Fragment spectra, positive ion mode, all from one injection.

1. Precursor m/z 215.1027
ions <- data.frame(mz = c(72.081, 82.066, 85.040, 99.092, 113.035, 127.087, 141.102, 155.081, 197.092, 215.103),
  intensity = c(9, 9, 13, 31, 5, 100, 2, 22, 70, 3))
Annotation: Likely formula C9H14N2O4 ([M+H]+, ion C9H15N2O4+). Confidence 0.99. tR 7.2 min.
Chance of each structure for C9H14N2O4 [M+H]+: Cairomycin A, CC(C)C1NC(=O)C(CC(=O)O)NC1=O 0.10 | something else 0.90

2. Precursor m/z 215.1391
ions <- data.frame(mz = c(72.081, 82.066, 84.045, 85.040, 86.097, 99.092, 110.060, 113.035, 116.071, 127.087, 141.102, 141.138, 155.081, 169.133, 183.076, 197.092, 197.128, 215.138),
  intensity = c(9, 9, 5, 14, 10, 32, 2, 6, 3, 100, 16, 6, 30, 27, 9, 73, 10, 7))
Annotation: Likely formula C10H18N2O3 ([M+H]+, ion C10H19N2O3+). Confidence 0.95. tR 7.0 min.

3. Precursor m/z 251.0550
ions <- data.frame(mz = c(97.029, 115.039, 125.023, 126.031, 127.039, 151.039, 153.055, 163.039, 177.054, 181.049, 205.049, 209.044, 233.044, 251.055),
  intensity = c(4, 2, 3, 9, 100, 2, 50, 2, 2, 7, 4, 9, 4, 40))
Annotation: Likely formula C12H10O6 ([M+H]+, ion C12H11O6+). Confidence 0.96. tR 7.3 min.
Chance of each structure for C12H10O6 [M+H]+: Diphlorethol, Oc1cc(O)cc(Oc2c(O)cc(O)cc2O)c1 0.17 | O=c1ccoc(CCc2occc(=O)c2O)c1O (in silico) 0.04 | something else 0.79

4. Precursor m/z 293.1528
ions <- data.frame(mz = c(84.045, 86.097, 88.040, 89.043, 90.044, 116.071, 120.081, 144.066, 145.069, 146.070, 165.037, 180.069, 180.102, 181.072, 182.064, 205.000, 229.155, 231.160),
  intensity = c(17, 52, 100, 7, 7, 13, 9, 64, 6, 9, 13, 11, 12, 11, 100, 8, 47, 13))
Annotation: Likely formula C12H24N2O4S ([M+H]+, ion C12H25N2O4S+). Class: Carboxylic acids and derivatives. Confidence 0.95. tR 7.3 min.

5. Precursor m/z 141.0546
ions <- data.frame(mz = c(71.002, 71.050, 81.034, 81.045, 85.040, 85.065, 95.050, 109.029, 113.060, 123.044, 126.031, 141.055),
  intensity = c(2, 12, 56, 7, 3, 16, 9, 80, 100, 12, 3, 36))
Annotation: Likely formula C7H8O3 ([M+H]+, ion C7H9O3+). Confidence 0.78. tR 7.3 min.

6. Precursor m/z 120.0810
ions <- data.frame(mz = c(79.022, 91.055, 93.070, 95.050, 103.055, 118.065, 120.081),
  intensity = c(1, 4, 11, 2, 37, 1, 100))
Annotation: The ion is C8H10N+. Confidence 1.00. tR 7.5 min.

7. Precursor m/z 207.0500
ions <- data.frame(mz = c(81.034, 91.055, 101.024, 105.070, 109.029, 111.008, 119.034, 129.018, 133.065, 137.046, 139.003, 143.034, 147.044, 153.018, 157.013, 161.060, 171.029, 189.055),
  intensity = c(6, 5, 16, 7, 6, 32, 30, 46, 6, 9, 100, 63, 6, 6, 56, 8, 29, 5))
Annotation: The ion is C7H11O7+. Class: Carboxylic acids and derivatives. Confidence 1.00. tR 6.9 min.

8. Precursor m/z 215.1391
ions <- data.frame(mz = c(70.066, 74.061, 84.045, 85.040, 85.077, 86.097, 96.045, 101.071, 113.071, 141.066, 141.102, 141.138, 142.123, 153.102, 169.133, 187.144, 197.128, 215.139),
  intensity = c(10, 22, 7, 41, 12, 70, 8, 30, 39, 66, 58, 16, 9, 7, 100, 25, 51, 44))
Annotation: The ion is C10H19N2O3+. Confidence 1.00. tR 7.4 min.

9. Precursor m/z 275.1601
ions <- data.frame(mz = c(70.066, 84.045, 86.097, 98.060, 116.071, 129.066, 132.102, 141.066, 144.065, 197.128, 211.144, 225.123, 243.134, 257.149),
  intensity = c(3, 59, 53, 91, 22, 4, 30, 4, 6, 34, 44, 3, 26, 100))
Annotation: Likely formula C12H22N2O5 ([M+H]+, ion C12H23N2O5+). Class: Carboxylic acids and derivatives. Confidence 0.99. tR 7.4 min.

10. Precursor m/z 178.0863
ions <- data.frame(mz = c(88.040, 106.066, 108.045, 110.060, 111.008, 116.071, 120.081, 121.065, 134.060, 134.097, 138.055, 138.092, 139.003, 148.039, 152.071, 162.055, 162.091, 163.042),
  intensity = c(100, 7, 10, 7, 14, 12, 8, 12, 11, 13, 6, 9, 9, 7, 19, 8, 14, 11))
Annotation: The ion is C10H12NO2+. Confidence 0.99. tR 7.3 min.

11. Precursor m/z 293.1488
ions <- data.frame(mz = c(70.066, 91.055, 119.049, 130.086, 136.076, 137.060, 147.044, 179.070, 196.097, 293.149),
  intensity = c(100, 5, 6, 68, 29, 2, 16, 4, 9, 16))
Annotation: Likely formula C15H20N2O4 ([M+H]+, ion C15H21N2O4+). Class: Carboxylic acids and derivatives. Confidence 0.96. tR 7.6 min.

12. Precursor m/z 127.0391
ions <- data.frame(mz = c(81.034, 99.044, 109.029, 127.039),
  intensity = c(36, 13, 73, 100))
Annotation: The ion is C6H7O3+. Confidence 1.00. tR 7.7 min.

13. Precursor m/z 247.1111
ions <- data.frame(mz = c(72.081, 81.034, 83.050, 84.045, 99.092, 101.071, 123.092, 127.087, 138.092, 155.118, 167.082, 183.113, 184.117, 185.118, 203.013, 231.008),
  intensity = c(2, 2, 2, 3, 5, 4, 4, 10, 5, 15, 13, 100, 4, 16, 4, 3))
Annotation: Likely formula C10H18N2O3S ([M+H]+, ion C10H19N2O3S+). Class: Carboxylic acids and derivatives. Confidence 0.96. tR 7.2 min.

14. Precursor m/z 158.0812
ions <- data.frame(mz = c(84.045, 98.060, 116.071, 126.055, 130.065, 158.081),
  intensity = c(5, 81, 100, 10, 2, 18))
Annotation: The ion is C7H12NO3+. Confidence 1.00. tR 7.0 min.

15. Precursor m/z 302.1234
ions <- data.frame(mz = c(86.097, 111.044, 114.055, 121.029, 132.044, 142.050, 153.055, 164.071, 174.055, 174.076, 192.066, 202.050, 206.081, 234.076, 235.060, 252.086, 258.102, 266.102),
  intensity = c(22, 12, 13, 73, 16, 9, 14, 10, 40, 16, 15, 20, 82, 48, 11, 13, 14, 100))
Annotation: The ion is C13H20NO7+. Class: Carboxylic acids and derivatives. Confidence 0.98. tR 7.1 min.

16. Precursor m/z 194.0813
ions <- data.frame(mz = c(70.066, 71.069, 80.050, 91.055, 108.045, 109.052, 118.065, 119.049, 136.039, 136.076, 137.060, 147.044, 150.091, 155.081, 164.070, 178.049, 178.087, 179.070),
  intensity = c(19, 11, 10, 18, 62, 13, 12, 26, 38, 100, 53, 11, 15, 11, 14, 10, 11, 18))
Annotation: The ion is C10H12NO3+. Confidence 0.99. tR 7.8 min.

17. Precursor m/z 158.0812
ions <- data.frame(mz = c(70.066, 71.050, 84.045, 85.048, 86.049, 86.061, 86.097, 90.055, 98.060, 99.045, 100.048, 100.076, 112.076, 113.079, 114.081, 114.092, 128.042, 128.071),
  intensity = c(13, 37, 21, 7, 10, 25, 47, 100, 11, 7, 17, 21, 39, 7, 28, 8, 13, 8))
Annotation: Likely formula C7H11NO3 ([M+H]+, ion C7H12NO3+). Confidence 0.96. tR 7.8 min.

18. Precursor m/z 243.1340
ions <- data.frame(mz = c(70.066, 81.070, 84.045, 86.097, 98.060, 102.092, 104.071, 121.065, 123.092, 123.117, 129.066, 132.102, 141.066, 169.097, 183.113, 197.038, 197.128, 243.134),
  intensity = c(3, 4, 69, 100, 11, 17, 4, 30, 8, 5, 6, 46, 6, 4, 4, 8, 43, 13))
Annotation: The ion is C11H19N2O4+. Class: Carboxylic acids and derivatives. Confidence 1.00. tR 7.5 min.

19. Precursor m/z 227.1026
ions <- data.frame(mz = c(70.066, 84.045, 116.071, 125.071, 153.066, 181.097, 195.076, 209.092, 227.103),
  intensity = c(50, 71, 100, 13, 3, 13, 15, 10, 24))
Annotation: Neutral formula C10H14N2O4 ([M+H]+); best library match PyroGlu-Pro, SMILES O=C1CCC(C(=O)N2CCCC2C(=O)O)N1. tR 7.4 min.

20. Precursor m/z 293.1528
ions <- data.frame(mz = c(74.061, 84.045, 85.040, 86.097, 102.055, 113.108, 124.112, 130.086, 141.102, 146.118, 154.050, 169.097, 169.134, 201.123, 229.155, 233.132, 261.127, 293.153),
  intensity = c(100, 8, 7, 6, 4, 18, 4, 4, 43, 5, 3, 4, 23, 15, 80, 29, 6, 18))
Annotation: Likely formula C12H24N2O4S ([M+H]+, ion C12H25N2O4S+). Class: Carboxylic acids and derivatives. Confidence 0.79. tR 7.7 min.

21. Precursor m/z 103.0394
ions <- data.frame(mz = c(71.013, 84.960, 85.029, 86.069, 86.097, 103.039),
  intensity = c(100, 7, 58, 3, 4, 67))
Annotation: Likely formula C4H6O3 ([M+H]+, ion C4H7O3+). Confidence 0.90. tR 6.9 min.
Chance of each structure for C4H6O3 [M+H]+: Methyl 3-oxopropanoate, COC(=O)CC=O 0.10 | Acetoacetic acid, CC(=O)CC(=O)O 0.03 | something else 0.87

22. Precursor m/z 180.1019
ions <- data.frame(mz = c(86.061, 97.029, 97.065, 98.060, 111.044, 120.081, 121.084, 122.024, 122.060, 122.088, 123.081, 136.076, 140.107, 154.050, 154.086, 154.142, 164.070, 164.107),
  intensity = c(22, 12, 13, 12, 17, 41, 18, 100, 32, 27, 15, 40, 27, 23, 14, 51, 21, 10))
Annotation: The ion is C10H14NO2+. Confidence 0.99. tR 7.6 min.

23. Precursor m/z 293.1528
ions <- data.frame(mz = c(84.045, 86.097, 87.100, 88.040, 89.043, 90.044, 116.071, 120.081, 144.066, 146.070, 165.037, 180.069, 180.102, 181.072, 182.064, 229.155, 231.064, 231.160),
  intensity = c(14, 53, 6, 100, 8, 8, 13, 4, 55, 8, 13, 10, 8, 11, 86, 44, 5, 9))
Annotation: Likely formula C12H24N2O4S ([M+H]+, ion C12H25N2O4S+). Class: Carboxylic acids and derivatives. Confidence 0.95. tR 7.3 min.

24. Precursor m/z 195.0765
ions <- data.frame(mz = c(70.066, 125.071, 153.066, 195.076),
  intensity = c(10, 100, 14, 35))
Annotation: The ion is C9H11N2O3+. Confidence 1.00. tR 7.4 min.

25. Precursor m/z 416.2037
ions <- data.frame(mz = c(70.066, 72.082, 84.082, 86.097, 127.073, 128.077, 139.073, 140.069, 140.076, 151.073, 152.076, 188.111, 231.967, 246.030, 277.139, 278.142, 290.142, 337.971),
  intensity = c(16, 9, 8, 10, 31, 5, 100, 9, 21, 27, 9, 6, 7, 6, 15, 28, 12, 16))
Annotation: No confident match or formula. tR 7.3 min.

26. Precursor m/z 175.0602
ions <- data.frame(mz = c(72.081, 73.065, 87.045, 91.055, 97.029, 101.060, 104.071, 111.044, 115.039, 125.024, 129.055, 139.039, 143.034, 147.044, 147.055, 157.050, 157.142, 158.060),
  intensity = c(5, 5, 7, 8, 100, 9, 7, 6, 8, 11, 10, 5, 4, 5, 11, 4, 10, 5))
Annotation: The ion is C7H11O5+. Confidence 1.00. tR 7.7 min.

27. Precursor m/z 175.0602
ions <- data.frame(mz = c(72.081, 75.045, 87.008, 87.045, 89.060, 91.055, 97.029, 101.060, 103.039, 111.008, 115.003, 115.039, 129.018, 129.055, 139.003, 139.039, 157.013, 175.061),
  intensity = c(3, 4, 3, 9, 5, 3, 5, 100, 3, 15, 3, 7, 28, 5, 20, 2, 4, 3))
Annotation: The ion is C7H11O5+. Confidence 1.00. tR 7.2 min.

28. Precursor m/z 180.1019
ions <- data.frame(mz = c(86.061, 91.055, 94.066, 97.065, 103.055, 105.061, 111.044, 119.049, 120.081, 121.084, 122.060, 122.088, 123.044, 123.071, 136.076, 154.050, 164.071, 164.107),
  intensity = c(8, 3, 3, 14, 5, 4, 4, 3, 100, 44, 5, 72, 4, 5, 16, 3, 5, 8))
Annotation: Likely formula C10H13NO2 ([M+H]+, ion C10H14NO2+). Confidence 0.94. tR 7.4 min.
Chance of each structure for C10H13NO2 [M+H]+: Methyl l-phenylalaninate, COC(=O)C(N)Cc1ccccc1 0.10 | something else 0.90

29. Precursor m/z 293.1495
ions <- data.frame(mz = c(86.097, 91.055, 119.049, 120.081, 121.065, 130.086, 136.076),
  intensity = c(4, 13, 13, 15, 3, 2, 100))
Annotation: Likely formula C15H20N2O4 ([M+H]+, ion C15H21N2O4+). Class: Carboxylic acids and derivatives. Confidence 0.88. tR 7.7 min.

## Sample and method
Instrument: Q Exactive
Sample metadata: extract: methanol; run type: medium control
Study: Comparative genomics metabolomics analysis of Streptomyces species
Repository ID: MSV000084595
